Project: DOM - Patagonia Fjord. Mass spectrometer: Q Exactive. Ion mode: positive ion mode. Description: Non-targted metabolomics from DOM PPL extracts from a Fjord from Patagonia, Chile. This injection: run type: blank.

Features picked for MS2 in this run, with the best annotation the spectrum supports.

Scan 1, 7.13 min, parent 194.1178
• (107.0490 31) (C7H7O+ (C4H9NO lost))
• (135.0441 527) (C8H7O2+ (C3H9N lost))
• (170.9577 13)
• (170.9733 16)
• (194.1177 1000) (C11H16NO2+ (precursor))
ID: The ion is C11H16NO2+. Confidence 0.99.

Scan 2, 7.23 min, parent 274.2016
• (99.0442 123) (C5H7O2+ (C9H21NO2 lost))
• (104.0706 206) (C4H10NO2+ (C10H18O2 lost))
• (131.0856 100) (C10H11+ (C4H17NO4 lost))
• (142.1593 146) (C9H20N+ (C5H8O4 lost))
• (159.0807 304)
• (175.1484 89) (C13H19+ (CH9NO4 lost))
• (221.1538 159) (C14H21O2+ (2 H2O + NH3 lost))
• (239.1643 204) (C14H23O3+ (H2O + NH3 lost))
• (246.2065 1000) (C13H28NO3+ (CO lost))
• (274.2027 102) (C14H28NO4+ (precursor))
ID: The ion is C14H28NO4+. Confidence 0.96.

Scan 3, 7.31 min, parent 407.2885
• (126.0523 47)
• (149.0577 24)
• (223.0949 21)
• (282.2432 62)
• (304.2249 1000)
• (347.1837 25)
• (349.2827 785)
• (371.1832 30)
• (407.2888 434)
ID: Unknown.

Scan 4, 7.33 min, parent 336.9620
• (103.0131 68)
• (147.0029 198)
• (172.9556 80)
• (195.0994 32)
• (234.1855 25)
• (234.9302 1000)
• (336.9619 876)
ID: Not annotated.

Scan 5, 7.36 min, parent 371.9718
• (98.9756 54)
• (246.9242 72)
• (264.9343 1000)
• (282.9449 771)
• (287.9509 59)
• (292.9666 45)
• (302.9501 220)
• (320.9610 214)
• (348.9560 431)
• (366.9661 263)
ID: No confident match or formula.

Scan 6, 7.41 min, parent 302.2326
• (81.0701 229) (C6H9+)
• (83.0857 248) (C6H11+)
• (95.0856 552) (C7H11+)
• (97.1012 207) (C7H13+)
• (109.1012 408) (C8H13+ (C8H19NO4 lost))
• (175.1482 690) (C13H19+ (C3H13NO4 lost))
• (193.1587 419) (C13H21O+ (C3H11NO3 lost))
• (210.1853 735) (C13H24NO+ (C3H8O3 lost))
• (228.1959 1000) (C13H26NO2+ (C3H6O2 lost))
• (285.2061 498) (C16H29O4+ (NH3 lost))
ID: The ion is C16H32NO4+. Confidence 0.93.

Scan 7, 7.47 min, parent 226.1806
• (81.0701 238) (C6H9+ (C7H15NO2 lost))
• (83.0857 204) (C6H11+ (C7H13NO2 lost))
• (95.0856 211) (C7H11+ (C6H13NO2 lost))
• (107.0856 164) (C8H11+ (C5H13NO2 lost))
• (121.1012 149) (C9H13+ (C4H11NO2 lost))
• (162.0075 160)
• (163.1482 302) (C12H19+ (CH5NO2 lost))
• (180.1748 655) (C12H22N+ (CH2O2 lost))
• (208.1699 169) (C13H22NO+ (H2O lost))
• (226.1801 1000) (C13H24NO2+ (precursor))
ID: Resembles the [M+H-H2O]+ spectrum of Brassylic acid (O=C(O)CCCCCCCCCCCC(=O)O, m/z 227.1642); the precursor differs by +HN -O. Ion formula C13H24NO2+. The formula is firmer than the structure.

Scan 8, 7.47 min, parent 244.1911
• (81.0701 85) (C6H9+ (C7H17NO3 lost))
• (83.0857 68) (C6H11+ (C7H15NO3 lost))
• (95.0856 70) (C7H11+ (C6H15NO3 lost))
• (107.0856 58) (C8H11+ (C5H15NO3 lost))
• (121.1012 63) (C9H13+ (C4H13NO3 lost))
• (163.1482 150) (C12H19+ (CH7NO3 lost))
• (180.1747 302) (C12H22N+ (CH2O2 + H2O lost))
• (198.1854 66) (C12H24NO+ (CH2O2 lost))
• (208.1697 71) (C13H22NO+ (2 H2O lost))
• (226.1804 1000) (C13H24NO2+ (H2O lost))
ID: Likely formula C13H25NO3 ([M+H]+, ion C13H26NO3+). Class: Fatty Acyls. Confidence 0.99.
Ranked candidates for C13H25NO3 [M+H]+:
- 13-amino-13-oxotridecanoic acid, NC(=O)CCCCCCCCCCCC(=O)O (in silico): 0.21
- not listed: 0.79

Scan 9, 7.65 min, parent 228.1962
• (81.0701 500) (C6H9+ (C7H17NO2 lost))
• (83.0857 555) (C6H11+ (C7H15NO2 lost))
• (95.0856 1000) (C7H11+ (C6H15NO2 lost))
• (109.1012 807) (C8H13+ (C5H13NO2 lost))
• (123.1168 182) (C9H15+ (C4H11NO2 lost))
• (135.1168 197) (C10H15+ (C3H11NO2 lost))
• (165.1639 353) (C12H21+ (CH5NO2 lost))
• (175.1481 422) (C13H19+ (2 H2O + NH3 lost))
• (183.1744 680) (C12H23O+ (CH3NO lost))
• (228.1961 262) (C13H26NO2+ (precursor))
ID: The ion is C13H26NO2+. Confidence 0.99.

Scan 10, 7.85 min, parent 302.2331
• (81.0701 240) (C6H9+)
• (83.0857 242) (C6H11+)
• (95.0855 592) (C7H11+)
• (97.1012 219) (C7H13+)
• (109.1012 448) (C8H13+ (C8H19NO4 lost))
• (175.1482 714) (C13H19+ (C3H13NO4 lost))
• (193.1587 441) (C13H21O+ (C3H11NO3 lost))
• (210.1853 714) (C13H24NO+ (C3H8O3 lost))
• (228.1959 1000) (C13H26NO2+ (C3H6O2 lost))
• (285.2061 507) (C16H29O4+ (NH3 lost))
ID: The ion is C16H32NO4+. Confidence 0.93.

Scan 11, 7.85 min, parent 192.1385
• (91.0544 24)
• (100.0757 47) (C5H10NO+ (C7H8 lost))
• (119.0492 1000) (C8H7O+ (C4H11N lost))
• (128.0192 102)
• (133.0647 34)
• (192.1382 907) (C12H18NO+ (precursor))
ID: The ion is C12H18NO+. Class: Benzene and substituted derivatives. Confidence 1.00.

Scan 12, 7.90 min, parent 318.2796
• (91.0543 385) (C7H7+)
• (113.0596 17)
• (226.2167 270) (C14H28NO+ (C7H8 lost))
• (318.2793 1000) (C21H36NO+ (precursor))
ID: The ion is C21H36NO+. Confidence 0.99.

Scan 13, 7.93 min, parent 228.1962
• (81.0701 431) (C6H9+ (C7H17NO2 lost))
• (83.0857 375) (C6H11+ (C7H15NO2 lost))
• (95.0855 1000) (C7H11+ (C6H15NO2 lost))
• (97.1012 258) (C7H13+ (C6H13NO2 lost))
• (109.1012 620) (C8H13+ (C5H13NO2 lost))
• (119.0854 170) (C9H11+ (C4H15NO2 lost))
• (133.1012 215) (C10H13+ (C3H13NO2 lost))
• (147.1167 120) (C11H15+ (C2H11NO2 lost))
• (175.1481 676) (C13H19+ (2 H2O + NH3 lost))
• (193.1586 293) (C13H21O+ (H2O + NH3 lost))
ID: The ion is C13H26NO2+. Class: Fatty Acyls. Confidence 1.00.

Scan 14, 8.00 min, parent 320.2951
• (91.0542 373) (C7H7+)
• (95.0855 12)
• (97.0650 9)
• (97.1013 10)
• (136.1121 18) (C9H14N+ (C12H24O lost))
• (137.0960 14)
• (212.2370 41) (C14H30N+ (C7H8O lost))
• (228.2324 187) (C14H30NO+ (C7H8 lost))
• (292.0318 11)
• (320.2947 1000) (C21H38NO+ (precursor))
ID: The ion is C21H38NO+. Class: Benzene and substituted derivatives. Confidence 1.00.

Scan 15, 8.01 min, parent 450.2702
• (83.0857 59) (C6H11+)
• (97.1012 259) (C7H13+)
• (107.0856 73) (C8H11+)
• (125.0961 443) (C8H13O+)
• (171.1016 122) (C9H15O3+)
• (189.1121 442) (C9H17O4+)
• (227.1279 1000) (C12H19O4+)
• (245.1384 419) (C12H21O5+)
• (397.2219 226) (C21H33O7+ (2 H2O + NH3 lost))
• (415.2326 666) (C21H35O8+ (H2O + NH3 lost))
ID: Ion formula probably C21H40NO9+.

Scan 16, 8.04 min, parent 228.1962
• (81.0700 405) (C6H9+ (C7H17NO2 lost))
• (83.0856 381) (C6H11+ (C7H15NO2 lost))
• (95.0855 1000) (C7H11+ (C6H15NO2 lost))
• (97.1012 275) (C7H13+ (C6H13NO2 lost))
• (109.1012 671) (C8H13+ (C5H13NO2 lost))
• (119.0855 176) (C9H11+ (C4H15NO2 lost))
• (133.1011 229) (C10H13+ (C3H13NO2 lost))
• (175.1481 719) (C13H19+ (2 H2O + NH3 lost))
• (193.1586 302) (C13H21O+ (H2O + NH3 lost))
• (228.1957 135) (C13H26NO2+ (precursor))
ID: The ion is C13H26NO2+. Class: Fatty Acyls. Confidence 1.00.

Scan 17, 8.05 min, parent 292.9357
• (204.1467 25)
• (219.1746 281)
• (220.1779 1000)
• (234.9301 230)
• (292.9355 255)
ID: Not annotated.

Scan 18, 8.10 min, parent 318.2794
• (91.0542 376) (C7H7+)
• (209.1903 8)
• (226.2166 262) (C14H28NO+ (C7H8 lost))
• (250.1775 19)
• (318.2791 1000) (C21H36NO+ (precursor))
ID: The ion is C21H36NO+. Class: Benzene and substituted derivatives. Confidence 1.00.

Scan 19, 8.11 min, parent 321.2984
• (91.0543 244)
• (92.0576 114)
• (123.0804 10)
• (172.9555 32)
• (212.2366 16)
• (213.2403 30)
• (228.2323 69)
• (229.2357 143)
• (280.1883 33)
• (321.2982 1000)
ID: No confident match or formula.

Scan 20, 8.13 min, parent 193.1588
• (81.0701 294) (C6H9+ (C7H12O lost))
• (93.0699 240) (C7H9+ (C6H12O lost))
• (95.0856 405) (C7H11+ (C6H10O lost))
• (107.0857 207) (C8H11+ (C5H10O lost))
• (109.1014 238) (C8H13+ (C5H8O lost))
• (119.0855 362) (C9H11+ (C4H10O lost))
• (133.1013 348) (C10H13+ (C3H8O lost))
• (175.0756 214)
• (175.1482 900) (C13H19+ (H2O lost))
• (193.1586 1000) (C13H21O+ (precursor))
ID: The ion is C13H21O+. May be an in-source fragment. Confidence 1.00.

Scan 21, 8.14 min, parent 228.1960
• (81.0700 418) (C6H9+ (C7H17NO2 lost))
• (83.0856 386) (C6H11+ (C7H15NO2 lost))
• (95.0855 1000) (C7H11+ (C6H15NO2 lost))
• (97.1011 280) (C7H13+ (C6H13NO2 lost))
• (109.1011 657) (C8H13+ (C5H13NO2 lost))
• (119.0854 189) (C9H11+ (C4H15NO2 lost))
• (133.1010 224) (C10H13+ (C3H13NO2 lost))
• (147.1167 132) (C11H15+ (C2H11NO2 lost))
• (175.1480 705) (C13H19+ (2 H2O + NH3 lost))
• (193.1585 292) (C13H21O+ (H2O + NH3 lost))
ID: The ion is C13H26NO2+. Class: Fatty Acyls. Confidence 1.00.

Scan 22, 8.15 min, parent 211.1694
• (81.0701 473) (C6H9+ (C7H14O2 lost))
• (83.0857 369) (C6H11+ (C7H12O2 lost))
• (93.0699 279) (C7H9+ (C6H14O2 lost))
• (95.0855 1000) (C7H11+ (C6H12O2 lost))
• (97.1012 286) (C7H13+ (C6H10O2 lost))
• (109.1012 636) (C8H13+ (C5H10O2 lost))
• (119.0856 350)
• (133.1012 442) (C10H13+ (C3H10O2 lost))
• (175.1482 784) (C13H19+ (2 H2O lost))
• (193.1587 311) (C13H21O+ (H2O lost))
ID: The ion is C13H23O2+. Confidence 1.00.

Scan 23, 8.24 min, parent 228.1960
• (81.0700 405) (C6H9+ (C7H17NO2 lost))
• (83.0856 381) (C6H11+ (C7H15NO2 lost))
• (95.0855 1000) (C7H11+ (C6H15NO2 lost))
• (97.1012 272) (C7H13+ (C6H13NO2 lost))
• (109.1012 632) (C8H13+ (C5H13NO2 lost))
• (119.0855 178) (C9H11+ (C4H15NO2 lost))
• (133.1011 220) (C10H13+ (C3H13NO2 lost))
• (175.1481 724) (C13H19+ (2 H2O + NH3 lost))
• (193.1586 301) (C13H21O+ (H2O + NH3 lost))
• (228.1958 142) (C13H26NO2+ (precursor))
ID: The ion is C13H26NO2+. Class: Fatty Acyls. Confidence 1.00.

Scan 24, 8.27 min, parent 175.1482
• (81.0700 138) (C6H9+ (C7H10 lost))
• (91.0545 103) (C7H7+ (C6H12 lost))
• (93.0700 145) (C7H9+ (C6H10 lost))
• (95.0856 101) (C7H11+ (C6H8 lost))
• (105.0700 167) (C8H9+ (C5H10 lost))
• (119.0855 308) (C9H11+ (C4H8 lost))
• (133.1011 309) (C10H13+ (C3H6 lost))
• (137.0822 157)
• (147.1167 176) (C11H15+ (C2H4 lost))
• (175.1482 1000) (C13H19+ (precursor))
ID: The ion is C13H19+. Confidence 1.00.
Ranked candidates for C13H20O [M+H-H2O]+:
- 2,5,5-trimethyl-1,3,6,7-tetrahydronaphthalen-2-ol, CC1(O)CC=C2C(=CCCC2(C)C)C1: 0.12
- CC1=CC2=CC(O)CC(C)(C)C2CC1 (in silico): 0.03
- not listed: 0.85

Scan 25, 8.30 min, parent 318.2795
• (91.0543 388) (C7H7+)
• (226.2167 277) (C14H28NO+ (C7H8 lost))
• (250.1778 23)
• (318.2793 1000) (C21H36NO+ (precursor))
ID: Likely formula C21H36NO ([M]+, ion C21H36NO+). Class: Benzene and substituted derivatives. Confidence 0.92.
Ranked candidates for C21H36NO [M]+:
- CC(=O)CCCCCCCCCC[N+](C)(C)Cc1ccccc1 (in silico): 0.23
- not listed: 0.77

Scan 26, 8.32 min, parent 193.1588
• (81.0702 282) (C6H9+ (C7H12O lost))
• (93.0700 229) (C7H9+ (C6H12O lost))
• (95.0856 433) (C7H11+ (C6H10O lost))
• (109.1012 271) (C8H13+ (C5H8O lost))
• (119.0856 324) (C9H11+ (C4H10O lost))
• (133.1013 487) (C10H13+ (C3H8O lost))
• (149.1324 221) (C11H17+ (C2H4O lost))
• (175.0754 397)
• (175.1483 901) (C13H19+ (H2O lost))
• (193.1587 1000) (C13H21O+ (precursor))
ID: The ion is C13H21O+. May be an in-source fragment. Confidence 1.00.

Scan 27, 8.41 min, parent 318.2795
• (91.0543 473) (C7H7+)
• (95.0855 15)
• (99.0804 14)
• (109.1010 11)
• (226.2166 319) (C14H28NO+ (C7H8 lost))
• (318.2792 1000) (C21H36NO+ (precursor))
ID: The ion is C21H36NO+. Class: Benzene and substituted derivatives. Confidence 1.00.

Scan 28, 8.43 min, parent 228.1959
• (81.0701 446) (C6H9+ (C7H17NO2 lost))
• (83.0857 396) (C6H11+ (C7H15NO2 lost))
• (95.0856 1000) (C7H11+ (C6H15NO2 lost))
• (97.1013 283) (C7H13+ (C6H13NO2 lost))
• (109.1013 616) (C8H13+ (C5H13NO2 lost))
• (119.0856 166) (C9H11+ (C4H15NO2 lost))
• (133.1013 219) (C10H13+ (C3H13NO2 lost))
• (163.9403 162)
• (175.1482 667) (C13H19+ (2 H2O + NH3 lost))
• (193.1587 285) (C13H21O+ (H2O + NH3 lost))
ID: The ion is C13H26NO2+. Class: Fatty Acyls. Confidence 1.00.

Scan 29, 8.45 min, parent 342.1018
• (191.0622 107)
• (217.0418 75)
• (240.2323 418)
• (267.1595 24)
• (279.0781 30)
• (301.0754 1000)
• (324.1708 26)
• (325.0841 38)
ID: Unknown.

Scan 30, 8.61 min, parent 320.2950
• (83.0856 18) (C6H11+)
• (91.0543 326) (C7H7+)
• (97.1012 28) (C7H13+)
• (109.1014 16) (C8H13+)
• (127.1117 17) (C8H15O+ (C13H23N lost))
• (136.1121 49) (C9H14N+ (C12H24O lost))
• (183.1744 111) (C12H23O+ (C9H15N lost))
• (212.2374 80) (C14H30N+ (C7H8O lost))
• (228.2324 92) (C14H30NO+ (C7H8 lost))
• (320.2950 1000) (C21H38NO+ (precursor))
ID: Likely formula C21H38NO ([M]+, ion C21H38NO+). Class: Benzene and substituted derivatives. Confidence 0.71.

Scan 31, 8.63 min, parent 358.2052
• (91.0543 234) (C7H7+)
• (97.1014 192) (C7H13+)
• (107.0491 382) (C7H7O+)
• (109.1013 233) (C8H13+)
• (117.0701 231) (C9H9+)
• (133.0647 206) (C9H9O+)
• (161.0964 185) (C11H13O+ (C7H19NO3S lost))
• (185.0269 644) (C8H9O3S+ (C10H23NO lost))
• (323.1672 931) (C18H27O3S+ (H2O + NH3 lost))
• (341.1784 1000) (C18H29O4S+ (NH3 lost))
ID: The ion is C18H32NO4S+. Confidence 0.99.

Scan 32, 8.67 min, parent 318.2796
• (85.1013 33) (C6H13+)
• (91.0543 473) (C7H7+)
• (95.0855 10)
• (109.1012 96) (C8H13+)
• (113.0961 68) (C7H13O+)
• (127.1117 245) (C8H15O+ (C13H21N lost))
• (183.1744 73) (C12H23O+ (C9H13N lost))
• (226.2166 309) (C14H28NO+ (C7H8 lost))
• (318.2792 1000) (C21H36NO+ (precursor))
ID: The ion is C21H36NO+. Class: Benzene and substituted derivatives. Confidence 1.00.

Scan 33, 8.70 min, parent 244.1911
• (81.0701 502) (C6H9+ (C7H17NO3 lost))
• (83.0857 640) (C6H11+ (C7H15NO3 lost))
• (93.0700 143) (C7H9+ (C6H17NO3 lost))
• (95.0856 286) (C7H11+ (C6H15NO3 lost))
• (97.1012 660) (C7H13+ (C6H13NO3 lost))
• (107.0855 319) (C8H11+ (C5H15NO3 lost))
• (111.0805 153) (C7H11O+ (C6H15NO2 lost))
• (121.1012 356) (C9H13+ (C4H13NO3 lost))
• (163.1482 1000) (C12H19+ (CH7NO3 lost))
• (181.1587 818) (C12H21O+ (CH5NO2 lost))
ID: The ion is C13H26NO3+. Confidence 1.00.

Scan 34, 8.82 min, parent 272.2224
• (81.0701 82) (C6H9+ (C9H21NO3 lost))
• (95.0855 148) (C7H11+ (C8H19NO3 lost))
• (109.1012 119) (C8H13+ (C7H17NO3 lost))
• (121.1012 86) (C9H13+ (C6H17NO3 lost))
• (135.1167 91) (C10H15+ (C5H15NO3 lost))
• (152.1434 87) (C10H18N+ (C5H12O3 lost))
• (191.1794 100) (C14H23+ (CH7NO3 lost))
• (208.2060 241) (C14H26N+ (CH2O2 + H2O lost))
• (236.2009 78) (C15H26NO+ (2 H2O lost))
• (254.2115 1000) (C15H28NO2+ (H2O lost))
ID: Likely formula C15H29NO3 ([M+H]+, ion C15H30NO3+). Confidence 0.98.
Ranked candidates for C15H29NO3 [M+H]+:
- 15-amino-15-oxopentadecanoic acid, NC(=O)CCCCCCCCCCCCCC(=O)O (in silico): 0.16
- not listed: 0.84

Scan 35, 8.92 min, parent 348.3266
• (91.0543 342) (C7H7+)
• (97.1012 23) (C7H13+)
• (119.0856 70) (C9H11+)
• (125.0963 36) (C8H13O+)
• (171.1015 16)
• (175.0965 27)
• (189.1122 59)
• (256.2636 218) (C16H34NO+ (C7H8 lost))
• (313.2025 17)
• (348.3263 1000) (C23H42NO+ (precursor))
ID: The ion is C23H42NO+. Class: Benzene and substituted derivatives. Confidence 0.97.

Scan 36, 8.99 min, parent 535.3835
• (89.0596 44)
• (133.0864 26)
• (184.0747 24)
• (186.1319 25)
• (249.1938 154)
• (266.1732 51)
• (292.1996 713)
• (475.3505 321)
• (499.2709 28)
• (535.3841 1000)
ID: Unknown.

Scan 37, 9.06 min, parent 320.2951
• (83.0857 54) (C6H11+)
• (91.0543 300) (C7H7+)
• (95.0856 14) (C7H11+)
• (97.1013 61) (C7H13+)
• (111.1169 30) (C8H15+)
• (136.1122 225) (C9H14N+ (C12H24O lost))
• (183.1744 83) (C12H23O+ (C9H15N lost))
• (212.2373 47) (C14H30N+ (C7H8O lost))
• (228.2326 42) (C14H30NO+ (C7H8 lost))
• (320.2950 1000) (C21H38NO+ (precursor))
ID: Likely formula C21H38NO ([M]+, ion C21H38NO+). Class: Benzene and substituted derivatives. Confidence 0.71.

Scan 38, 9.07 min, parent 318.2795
• (84.0811 34) (C5H10N+)
• (85.0652 26)
• (91.0543 363) (C7H7+)
• (95.0856 50) (C7H11+)
• (109.1012 83) (C8H13+)
• (127.1118 476) (C8H15O+ (C13H21N lost))
• (136.1122 33) (C9H14N+ (C12H22O lost))
• (183.1744 786) (C12H23O+ (C9H13N lost))
• (226.2166 106) (C14H28NO+ (C7H8 lost))
• (318.2783 1000) (C21H36NO+ (precursor))
ID: The ion is C21H36NO+. Class: Benzene and substituted derivatives. Confidence 1.00.
